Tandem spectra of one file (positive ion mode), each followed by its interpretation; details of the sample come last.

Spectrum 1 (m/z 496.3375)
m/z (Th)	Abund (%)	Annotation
465.338	14
452.009	12
434.347	12
421.891	13
419.262	12
414.500	13
377.372	14
371.909	14
361.914	11
352.903	11
349.762	12
345.950	12
339.893	15
335.900	14
333.253	12	C18H38O3P+ (loss of C6H13NO4)
313.273	25	C19H37O3+ (loss of C5H14NO4P)
232.924	12
199.986	12
198.904	12
186.084	13
184.073	100	C5H15NO4P+
104.106	19	C5H14NO+
Assignment: Fragments are those of a lysophosphatidylcholine. Mass fits LPC 16:0, C24H50NO7P, as [M+H]+. RT 522 s.

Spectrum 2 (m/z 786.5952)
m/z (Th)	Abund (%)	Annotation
786.604	18	precursor
779.372	6
697.334	5
688.392	5
653.362	5
647.105	6
622.030	6
615.494	6
533.085	5
522.991	6
459.223	5
445.874	6
303.919	6
288.124	5
234.153	6
230.081	5	C13H12NO3+
226.937	5
185.077	14
184.073	100	C5H15NO4P+
146.981	6
127.086	6
124.999	8	C2H6O4P+
Assignment: Ion formula C44H85NO8P+; adduct and structure open. Class: Glycerophospholipids. RT 645 s.

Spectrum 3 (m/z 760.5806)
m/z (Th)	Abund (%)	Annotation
760.576	11	precursor
698.181	8
696.509	7
688.439	6
645.076	6
627.436	7
623.012	6
622.032	10
599.864	7
564.581	6
519.665	6
507.891	7
487.403	10
459.407	7
434.467	6	C30H60N+
320.912	7
274.177	7
185.082	26
184.109	7	C6H19NO3P+
184.073	100	C5H15NO4P+
165.008	7
125.002	8
Assignment: Level 3: PC 34:1 | C42H82NO8P | [M+H]+. RT 657 s.

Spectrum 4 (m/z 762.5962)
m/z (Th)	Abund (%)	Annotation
733.719	11
698.985	13
620.613	14
619.578	11	C37H80O4P+ (loss of C5H5NO4)
544.616	14
543.636	11
536.998	13
507.690	12
478.337	11
443.973	12
392.979	16
369.783	12
352.825	11
337.269	15
304.919	13
281.839	11
186.083	11
185.070	14
184.074	100
156.943	13
125.000	11	C2H6O4P+
110.109	13
Assignment: PC 34:0, C42H84NO8P, [M+H]+; phosphatidylcholine by its class-specific fragments. RT 826 s.

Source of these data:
Species: Mus musculus
Instrument: maXis
Preparation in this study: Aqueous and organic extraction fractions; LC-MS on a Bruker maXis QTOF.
Extract: aqueous
Project: Mouse dataset
